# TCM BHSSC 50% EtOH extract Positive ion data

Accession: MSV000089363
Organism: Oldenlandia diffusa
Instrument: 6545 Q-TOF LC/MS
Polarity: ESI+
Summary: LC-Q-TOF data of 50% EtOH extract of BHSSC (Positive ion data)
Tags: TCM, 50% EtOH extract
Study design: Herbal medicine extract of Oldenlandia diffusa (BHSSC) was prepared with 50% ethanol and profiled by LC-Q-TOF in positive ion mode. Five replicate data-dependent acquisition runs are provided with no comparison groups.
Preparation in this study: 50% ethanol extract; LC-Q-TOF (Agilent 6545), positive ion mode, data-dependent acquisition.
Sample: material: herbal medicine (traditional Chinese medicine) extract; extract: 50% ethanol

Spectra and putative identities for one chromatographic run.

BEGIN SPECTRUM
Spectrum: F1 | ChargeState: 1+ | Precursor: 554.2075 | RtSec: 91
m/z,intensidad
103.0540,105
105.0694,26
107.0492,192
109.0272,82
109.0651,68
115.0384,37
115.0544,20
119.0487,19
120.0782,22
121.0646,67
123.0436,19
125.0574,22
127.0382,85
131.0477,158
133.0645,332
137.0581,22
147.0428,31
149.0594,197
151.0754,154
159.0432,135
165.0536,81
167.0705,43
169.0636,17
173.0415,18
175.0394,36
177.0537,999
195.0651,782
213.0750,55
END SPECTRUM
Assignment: Likely formula C22H32O15 ([M+NH4]+, ion C22H36NO15+). Confidence 0.98.
Fragment ions: m/z 213.0750 C10H13O5+; m/z 195.0651 C10H11O4+; m/z 177.0537 C10H9O3+; m/z 165.0536 C9H9O3+; m/z 159.0432 C10H7O2+; m/z 151.0754 C9H11O2+; m/z 149.0594 C9H9O2+; m/z 133.0645 C9H9O+; m/z 131.0477 C9H7O+; m/z 127.0382 C6H7O3+; m/z 121.0646 C8H9O+; m/z 109.0651 C7H9O+; m/z 109.0272 C6H5O2+; m/z 107.0492 C7H7O+; m/z 103.0540 C8H7+

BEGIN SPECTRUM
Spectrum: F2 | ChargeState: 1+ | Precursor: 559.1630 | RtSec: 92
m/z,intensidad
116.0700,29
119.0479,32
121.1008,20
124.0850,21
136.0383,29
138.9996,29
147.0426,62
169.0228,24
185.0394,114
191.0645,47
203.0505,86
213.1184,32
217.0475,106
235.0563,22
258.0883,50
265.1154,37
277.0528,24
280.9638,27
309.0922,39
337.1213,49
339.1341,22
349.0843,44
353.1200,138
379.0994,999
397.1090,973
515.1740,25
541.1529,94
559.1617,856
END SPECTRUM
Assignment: Likely formula C22H32O15 ([M+Na]+, ion C22H32NaO15+). Confidence 0.95.
Fragment ions: m/z 559.1617 C22H32NaO15+ precursor; m/z 397.1090 C16H22NaO10+ (C6H10O5 lost); m/z 379.0994 C16H20NaO9+ (C6H12O6 lost); m/z 353.1200 C15H22NaO8+; m/z 217.0475 C12H9O4+; m/z 147.0426 C9H7O2+

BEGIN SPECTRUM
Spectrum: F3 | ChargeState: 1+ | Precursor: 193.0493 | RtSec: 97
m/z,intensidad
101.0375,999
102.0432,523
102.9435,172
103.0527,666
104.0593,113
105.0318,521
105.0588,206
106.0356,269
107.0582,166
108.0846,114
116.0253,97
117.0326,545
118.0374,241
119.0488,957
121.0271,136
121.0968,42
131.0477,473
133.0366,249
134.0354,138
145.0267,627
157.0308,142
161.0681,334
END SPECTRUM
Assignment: The ion is C10H9O4+. Confidence 0.90.
Fragment ions: m/z 134.0354 C8H6O2+•; m/z 131.0477 C9H7O+ (CH2O3 lost); m/z 121.0271 C7H5O2+ (C3H4O2 lost); m/z 119.0488 C8H7O+ (C2H2O3 lost); m/z 117.0326 C8H5O+ (C2H4O3 lost); m/z 103.0527 C8H7+ (C2H2O4 lost); m/z 101.0375 C8H5+ (C2H4O4 lost)

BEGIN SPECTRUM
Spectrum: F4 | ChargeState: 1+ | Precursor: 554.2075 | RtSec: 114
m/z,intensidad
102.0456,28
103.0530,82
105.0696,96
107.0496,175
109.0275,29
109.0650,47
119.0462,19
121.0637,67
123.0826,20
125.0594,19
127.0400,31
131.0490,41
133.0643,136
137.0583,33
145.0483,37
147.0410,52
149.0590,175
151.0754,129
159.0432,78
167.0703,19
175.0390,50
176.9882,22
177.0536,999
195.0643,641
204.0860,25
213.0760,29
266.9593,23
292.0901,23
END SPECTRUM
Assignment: Likely formula C22H32O15 ([M+NH4]+, ion C22H36NO15+). Confidence 0.97.
Fragment ions: m/z 195.0643 C10H11O4+; m/z 177.0536 C10H9O3+; m/z 175.0390 C10H7O3+; m/z 159.0432 C10H7O2+; m/z 151.0754 C9H11O2+; m/z 149.0590 C9H9O2+; m/z 133.0643 C9H9O+; m/z 131.0490 C9H7O+; m/z 121.0637 C8H9O+; m/z 109.0650 C7H9O+; m/z 107.0496 C7H7O+; m/z 105.0696 C8H9+; m/z 103.0530 C8H7+

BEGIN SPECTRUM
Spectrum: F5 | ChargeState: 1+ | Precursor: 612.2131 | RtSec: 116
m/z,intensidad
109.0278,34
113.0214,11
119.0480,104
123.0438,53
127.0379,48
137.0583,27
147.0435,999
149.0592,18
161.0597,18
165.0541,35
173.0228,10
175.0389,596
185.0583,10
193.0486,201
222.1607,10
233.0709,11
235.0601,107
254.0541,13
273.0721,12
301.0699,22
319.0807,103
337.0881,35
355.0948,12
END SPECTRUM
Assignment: Likely formula C24H34O17 ([M+NH4]+, ion C24H38NO17+). Class: Prenol lipids. Confidence 0.94.
Fragment ions: m/z 319.0807 C16H15O7+; m/z 193.0486 C10H9O4+; m/z 175.0389 C10H7O3+; m/z 147.0435 C9H7O2+; m/z 127.0379 C6H7O3+; m/z 123.0438 C7H7O2+; m/z 119.0480 C8H7O+

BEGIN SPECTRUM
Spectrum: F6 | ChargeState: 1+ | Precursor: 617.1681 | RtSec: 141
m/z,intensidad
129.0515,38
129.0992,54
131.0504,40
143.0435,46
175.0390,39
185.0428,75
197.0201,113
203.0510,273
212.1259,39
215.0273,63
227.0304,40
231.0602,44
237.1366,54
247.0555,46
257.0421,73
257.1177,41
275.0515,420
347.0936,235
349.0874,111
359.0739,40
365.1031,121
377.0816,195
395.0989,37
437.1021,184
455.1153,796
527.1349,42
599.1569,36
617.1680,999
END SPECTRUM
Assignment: Likely formula C24H34O17 ([M+Na]+, ion C24H34NaO17+). Confidence 0.96.
Fragment ions: m/z 617.1680 C24H34NaO17+ precursor; m/z 599.1569 C24H32NaO16+ (H2O lost); m/z 437.1021 C18H22NaO11+ (C6H12O6 lost); m/z 377.0816 C16H18NaO9+; m/z 365.1031 C12H22NaO11+; m/z 349.0874 C15H18NaO8+; m/z 347.0936 C12H20NaO10+; m/z 275.0515 C12H12NaO6+; m/z 247.0555 C11H12NaO5+; m/z 227.0304 C11H8NaO4+; m/z 203.0510 C6H12NaO6+; m/z 197.0201 C10H6NaO3+; m/z 185.0428 C8H9O5+; m/z 175.0390 C10H7O3+; m/z 129.0515 C4H10NaO3+

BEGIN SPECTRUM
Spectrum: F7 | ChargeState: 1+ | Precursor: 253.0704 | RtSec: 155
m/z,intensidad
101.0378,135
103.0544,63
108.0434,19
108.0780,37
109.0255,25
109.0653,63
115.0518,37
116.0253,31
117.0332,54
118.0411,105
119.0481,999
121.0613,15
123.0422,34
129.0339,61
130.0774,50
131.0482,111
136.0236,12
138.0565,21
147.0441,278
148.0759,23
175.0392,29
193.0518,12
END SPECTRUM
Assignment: Likely formula C12H12O6 ([M+H]+, ion C12H13O6+). Confidence 0.93.
Fragment ions: m/z 147.0441 C9H7O2+ (C3H6O4 lost); m/z 131.0482 C9H7O+ (C3H6O5 lost); m/z 119.0481 C8H7O+ (C4H6O5 lost); m/z 118.0411 C8H6O+•; m/z 117.0332 C8H5O+ (C4H8O5 lost); m/z 103.0544 C8H7+ (C4H6O6 lost); m/z 101.0378 C8H5+ (C4H8O6 lost)

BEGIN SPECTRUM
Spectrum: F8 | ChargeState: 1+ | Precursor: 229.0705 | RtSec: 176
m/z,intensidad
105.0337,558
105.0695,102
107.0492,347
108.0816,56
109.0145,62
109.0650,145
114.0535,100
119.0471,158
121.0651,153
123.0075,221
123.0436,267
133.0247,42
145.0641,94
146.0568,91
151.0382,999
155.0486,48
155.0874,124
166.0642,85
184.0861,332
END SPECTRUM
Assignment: The ion is C10H13O6+. Confidence 0.91.
Chance of each structure for C10H12O6 [M+H]+: CC(=O)OC1CC2OC(=O)CC2C1C(=O)O: 0.10; not listed: 0.90
Fragment ions: m/z 151.0382 C8H7O3+ (C2H6O3 lost); m/z 123.0436 C7H7O2+ (C3H6O4 lost); m/z 121.0651 C8H9O+ (C2H4O5 lost); m/z 109.0650 C7H9O+ (C3H4O5 lost); m/z 107.0492 C7H7O+ (C3H6O5 lost); m/z 105.0695 C8H9+ (C2H4O6 lost); m/z 105.0337 C7H5O+ (C3H8O5 lost)

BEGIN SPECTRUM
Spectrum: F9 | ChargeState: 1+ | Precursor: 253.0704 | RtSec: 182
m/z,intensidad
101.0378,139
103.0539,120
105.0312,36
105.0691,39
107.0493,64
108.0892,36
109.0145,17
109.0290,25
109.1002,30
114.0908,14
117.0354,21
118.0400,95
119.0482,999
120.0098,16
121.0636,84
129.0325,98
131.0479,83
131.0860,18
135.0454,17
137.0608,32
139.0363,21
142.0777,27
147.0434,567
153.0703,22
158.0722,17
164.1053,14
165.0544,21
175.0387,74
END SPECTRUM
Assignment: Likely formula C12H12O6 ([M+H]+, ion C12H13O6+). Confidence 0.93.
Fragment ions: m/z 175.0387 C10H7O3+ (C2H6O3 lost); m/z 147.0434 C9H7O2+ (C3H6O4 lost); m/z 131.0479 C9H7O+ (C3H6O5 lost); m/z 129.0325 C9H5O+ (C3H8O5 lost); m/z 121.0636 C8H9O+ (C4H4O5 lost); m/z 119.0482 C8H7O+ (C4H6O5 lost); m/z 107.0493 C7H7O+ (C5H6O5 lost); m/z 103.0539 C8H7+ (C4H6O6 lost); m/z 101.0378 C8H5+ (C4H8O6 lost)

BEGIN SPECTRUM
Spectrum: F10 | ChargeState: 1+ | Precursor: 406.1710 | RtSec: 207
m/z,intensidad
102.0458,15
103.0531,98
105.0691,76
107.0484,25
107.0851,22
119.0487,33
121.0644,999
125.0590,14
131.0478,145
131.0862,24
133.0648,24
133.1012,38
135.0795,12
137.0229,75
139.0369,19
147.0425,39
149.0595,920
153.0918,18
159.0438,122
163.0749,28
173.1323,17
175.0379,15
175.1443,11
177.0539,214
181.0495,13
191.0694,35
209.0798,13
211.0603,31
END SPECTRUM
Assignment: Likely formula C17H24O10 ([M+NH4]+, ion C17H28NO10+). Class: Prenol lipids. Confidence 1.00.
Fragment ions: m/z 177.0539 C10H9O3+; m/z 159.0438 C10H7O2+; m/z 149.0595 C9H9O2+; m/z 137.0229 C7H5O3+; m/z 131.0478 C9H7O+; m/z 121.0644 C8H9O+; m/z 105.0691 C8H9+; m/z 103.0531 C8H7+

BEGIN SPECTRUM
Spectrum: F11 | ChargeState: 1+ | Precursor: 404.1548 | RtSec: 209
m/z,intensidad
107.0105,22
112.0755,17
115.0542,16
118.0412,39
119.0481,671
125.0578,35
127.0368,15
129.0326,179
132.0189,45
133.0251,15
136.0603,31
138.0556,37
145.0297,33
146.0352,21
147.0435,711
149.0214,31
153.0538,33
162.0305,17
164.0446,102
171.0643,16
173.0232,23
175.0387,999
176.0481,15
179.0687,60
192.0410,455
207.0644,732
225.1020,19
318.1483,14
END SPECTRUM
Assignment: Likely formula C17H22O10 ([M+NH4]+, ion C17H26NO10+). Confidence 0.94.
Chance of each structure for C17H22O10 [M+NH4]+: Sinapic acid O-glucoside, COc1cc(C=CC(=O)O)cc(OC)c1OC1OC(CO)C(O)C(O)C1O: 0.49; Sinapoylhexoside, COc1cc(C=CC(=O)OC2OC(CO)C(O)C(O)C2O)cc(OC)c1O: 0.18; not listed: 0.33
Fragment ions: m/z 207.0644 C11H11O4+ (C6H15NO6 lost); m/z 192.0410 C10H8O4+•; m/z 179.0687 C10H11O3+; m/z 175.0387 C10H7O3+; m/z 147.0435 C9H7O2+; m/z 129.0326 C9H5O+; m/z 119.0481 C8H7O+

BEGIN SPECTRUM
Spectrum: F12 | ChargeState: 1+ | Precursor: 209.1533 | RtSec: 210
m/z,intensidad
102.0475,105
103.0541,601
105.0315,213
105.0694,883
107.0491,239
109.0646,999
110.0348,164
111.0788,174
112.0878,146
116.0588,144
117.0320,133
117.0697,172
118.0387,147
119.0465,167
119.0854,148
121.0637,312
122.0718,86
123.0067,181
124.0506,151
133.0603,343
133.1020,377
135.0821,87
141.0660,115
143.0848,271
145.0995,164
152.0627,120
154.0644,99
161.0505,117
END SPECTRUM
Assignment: The ion is C13H21O2+. Confidence 0.97.
Fragment ions: m/z 145.0995 C11H13+ (C2H8O2 lost); m/z 143.0848 C11H11+ (C2H10O2 lost); m/z 124.0506 C7H8O2+•; m/z 121.0637 C8H9O+ (C5H12O lost); m/z 119.0854 C9H11+ (C4H10O2 lost); m/z 110.0348 C6H6O2+•; m/z 109.0646 C7H9O+ (C6H12O lost); m/z 107.0491 C7H7O+ (C6H14O lost); m/z 105.0694 C8H9+ (C5H12O2 lost); m/z 103.0541 C8H7+ (C5H14O2 lost)

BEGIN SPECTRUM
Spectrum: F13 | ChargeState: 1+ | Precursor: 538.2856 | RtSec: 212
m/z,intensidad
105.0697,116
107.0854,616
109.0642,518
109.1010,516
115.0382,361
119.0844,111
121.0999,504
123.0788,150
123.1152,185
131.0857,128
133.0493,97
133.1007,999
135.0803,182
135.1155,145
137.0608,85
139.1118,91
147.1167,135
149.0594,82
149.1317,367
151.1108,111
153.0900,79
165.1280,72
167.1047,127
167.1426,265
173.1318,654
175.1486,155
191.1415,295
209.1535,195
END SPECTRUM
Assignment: Likely formula C24H40O12 ([M+NH4]+, ion C24H44NO12+). Confidence 0.97.
Fragment ions: m/z 209.1535 C13H21O2+; m/z 191.1415 C13H19O+; m/z 173.1318 C13H17+; m/z 167.1426 C11H19O+; m/z 153.0900 C9H13O2+; m/z 151.1108 C10H15O+; m/z 149.1317 C11H17+; m/z 149.0594 C9H9O2+; m/z 147.1167 C11H15+; m/z 139.1118 C9H15O+; m/z 135.1155 C10H15+; m/z 135.0803 C9H11O+; m/z 133.0493 C5H9O4+; m/z 131.0857 C10H11+; m/z 119.0844 C9H11+; m/z 115.0382 C5H7O3+; m/z 109.1010 C8H13+; m/z 109.0642 C7H9O+; m/z 107.0854 C8H11+; m/z 105.0697 C8H9+

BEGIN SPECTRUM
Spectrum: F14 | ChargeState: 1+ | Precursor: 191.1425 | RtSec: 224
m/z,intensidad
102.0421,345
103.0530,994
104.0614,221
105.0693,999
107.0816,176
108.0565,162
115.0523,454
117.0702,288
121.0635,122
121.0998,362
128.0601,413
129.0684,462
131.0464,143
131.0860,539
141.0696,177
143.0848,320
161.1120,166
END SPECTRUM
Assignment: The ion is C13H19O+. Another ion of the same compound would help confirm this. Confidence 0.93.
Fragment ions: m/z 143.0848 C11H11+ (C2H8O lost); m/z 129.0684 C10H9+ (C3H10O lost); m/z 121.0635 C8H9O+ (C5H10 lost); m/z 117.0702 C9H9+ (C4H10O lost); m/z 108.0565 C7H8O+•; m/z 105.0693 C8H9+ (C5H10O lost); m/z 104.0614 C8H8+•; m/z 103.0530 C8H7+ (C5H12O lost)

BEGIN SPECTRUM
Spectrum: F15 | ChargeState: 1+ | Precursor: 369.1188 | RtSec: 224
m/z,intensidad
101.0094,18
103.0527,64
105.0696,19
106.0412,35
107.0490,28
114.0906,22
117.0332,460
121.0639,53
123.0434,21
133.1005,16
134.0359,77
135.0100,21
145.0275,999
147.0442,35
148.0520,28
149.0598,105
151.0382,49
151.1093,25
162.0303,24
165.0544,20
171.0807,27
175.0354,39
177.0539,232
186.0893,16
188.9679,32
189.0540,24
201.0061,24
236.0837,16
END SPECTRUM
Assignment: C17H20O9, [M+H]+: Methyl chlorogenate or an isomer (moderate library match). COC(=O)C1(O)CC(O)C(O)C(OC(=O)C=Cc2ccc(O)c(O)c2)C1 The spectrum does not separate it from 4-Feruloylquinic acid (COc1cc(C=CC(=O)OC2C(O)CC(O)(C(=O)O)CC2O)ccc1O). Compound class: Organic oxygen compounds > Organooxygen compounds.
Fragment ions: m/z 177.0539 C10H9O3+ (C7H12O6 lost); m/z 149.0598 C9H9O2+; m/z 145.0275 C9H5O2+; m/z 121.0639 C8H9O+; m/z 117.0332 C8H5O+

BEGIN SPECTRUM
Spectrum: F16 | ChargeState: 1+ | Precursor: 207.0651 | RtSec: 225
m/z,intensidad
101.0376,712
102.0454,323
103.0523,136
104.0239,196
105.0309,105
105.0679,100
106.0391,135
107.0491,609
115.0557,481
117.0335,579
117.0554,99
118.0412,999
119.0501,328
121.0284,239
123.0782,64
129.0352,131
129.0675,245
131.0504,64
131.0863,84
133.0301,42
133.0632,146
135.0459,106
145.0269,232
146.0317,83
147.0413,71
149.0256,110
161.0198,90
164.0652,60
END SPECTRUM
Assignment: The ion is C11H11O4+. Another ion of the same compound would help confirm this. Confidence 0.95.
Fragment ions: m/z 145.0269 C9H5O2+ (C2H6O2 lost); m/z 133.0632 C9H9O+ (C2H2O3 lost); m/z 121.0284 C7H5O2+ (C4H6O2 lost); m/z 118.0412 C8H6O+•; m/z 117.0335 C8H5O+ (C3H6O3 lost); m/z 107.0491 C7H7O+ (C4H4O3 lost); m/z 102.0454 C8H6+•; m/z 101.0376 C8H5+ (C3H6O4 lost)

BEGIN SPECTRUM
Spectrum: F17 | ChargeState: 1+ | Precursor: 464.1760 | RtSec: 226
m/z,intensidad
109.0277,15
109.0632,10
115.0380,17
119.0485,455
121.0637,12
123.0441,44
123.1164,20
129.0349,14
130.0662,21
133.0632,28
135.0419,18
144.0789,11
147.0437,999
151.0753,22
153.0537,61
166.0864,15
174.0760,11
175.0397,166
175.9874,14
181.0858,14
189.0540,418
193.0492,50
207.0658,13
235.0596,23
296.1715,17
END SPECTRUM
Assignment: Likely formula C19H26O12 ([M+NH4]+, ion C19H30NO12+). Confidence 0.93.
Chance of each structure for C19H26O12 [M+NH4]+: Daphylloside, COC(=O)C1=COC(OC2OC(CO)C(O)C(O)C2O)C2C(COC(C)=O)=CC(O)C12: 0.33; not listed: 0.67
Fragment ions: m/z 193.0492 C10H9O4+; m/z 189.0540 C11H9O3+; m/z 153.0537 C8H9O3+; m/z 147.0437 C9H7O2+; m/z 123.0441 C7H7O2+; m/z 119.0485 C8H7O+

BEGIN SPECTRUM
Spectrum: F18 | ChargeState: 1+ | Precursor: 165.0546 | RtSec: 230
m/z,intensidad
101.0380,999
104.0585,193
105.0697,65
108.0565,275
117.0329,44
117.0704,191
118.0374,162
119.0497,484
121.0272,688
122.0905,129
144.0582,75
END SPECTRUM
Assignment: The ion is C9H9O3+. Confidence 0.99.
Fragment ions: m/z 121.0272 C7H5O2+ (C2H4O lost); m/z 117.0329 C8H5O+ (CH4O2 lost); m/z 108.0565 C7H8O+•; m/z 101.0380 C8H5+ (CH2O2 + H2O lost)

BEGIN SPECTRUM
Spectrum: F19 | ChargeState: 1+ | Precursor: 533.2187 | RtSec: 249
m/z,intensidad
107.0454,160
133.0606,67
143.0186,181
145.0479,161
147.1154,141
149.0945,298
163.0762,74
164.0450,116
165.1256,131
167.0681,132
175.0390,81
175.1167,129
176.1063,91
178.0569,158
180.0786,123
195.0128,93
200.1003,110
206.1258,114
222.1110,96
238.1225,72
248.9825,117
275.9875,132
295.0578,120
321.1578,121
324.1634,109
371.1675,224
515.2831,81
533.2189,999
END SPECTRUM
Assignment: No annotation.

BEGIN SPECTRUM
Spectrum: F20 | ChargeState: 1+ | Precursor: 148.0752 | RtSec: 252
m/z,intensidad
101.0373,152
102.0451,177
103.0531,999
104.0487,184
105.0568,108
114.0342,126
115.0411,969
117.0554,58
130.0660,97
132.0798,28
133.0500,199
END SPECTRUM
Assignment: Likely formula C9H9NO ([M+H]+, ion C9H10NO+). Confidence 1.00.
Fragment ions: m/z 115.0411 C8H5N+•; m/z 104.0487 C7H6N+ (C2H4O lost); m/z 103.0531 C8H7+ (CH3NO lost); m/z 102.0451 C8H6+•; m/z 101.0373 C8H5+ (CH5NO lost)

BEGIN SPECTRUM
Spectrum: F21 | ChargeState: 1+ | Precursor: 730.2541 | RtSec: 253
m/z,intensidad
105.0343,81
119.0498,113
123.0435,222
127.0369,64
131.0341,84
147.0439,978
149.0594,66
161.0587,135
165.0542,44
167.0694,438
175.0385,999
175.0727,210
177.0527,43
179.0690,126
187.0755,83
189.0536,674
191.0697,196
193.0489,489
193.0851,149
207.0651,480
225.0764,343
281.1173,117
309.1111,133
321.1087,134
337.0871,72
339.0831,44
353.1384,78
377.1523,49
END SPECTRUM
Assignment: The ion is C32H44NO18+. Class: Prenol lipids. Confidence 0.97.
Fragment ions: m/z 377.1523 C27H21O2+; m/z 309.1111 C19H17O4+; m/z 225.0764 C14H11NO2+•; m/z 207.0651 C11H11O4+; m/z 193.0851 C11H13O3+; m/z 193.0489 C10H9O4+; m/z 191.0697 C11H11O3+; m/z 189.0536 C11H9O3+; m/z 179.0690 C10H11O3+; m/z 175.0385 C10H7O3+; m/z 167.0694 C9H11O3+; m/z 165.0542 C9H9O3+; m/z 161.0587 C10H9O2+; m/z 149.0594 C9H9O2+; m/z 147.0439 C9H7O2+; m/z 131.0341 C5H7O4+; m/z 123.0435 C7H7O2+

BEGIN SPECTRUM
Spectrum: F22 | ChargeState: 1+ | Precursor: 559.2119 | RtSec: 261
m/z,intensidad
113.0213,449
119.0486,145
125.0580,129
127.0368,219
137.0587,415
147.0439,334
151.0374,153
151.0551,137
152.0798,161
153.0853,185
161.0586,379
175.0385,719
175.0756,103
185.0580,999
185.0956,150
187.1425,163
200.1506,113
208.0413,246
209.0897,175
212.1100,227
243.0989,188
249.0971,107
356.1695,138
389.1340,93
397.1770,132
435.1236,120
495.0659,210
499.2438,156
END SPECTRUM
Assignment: No annotation.
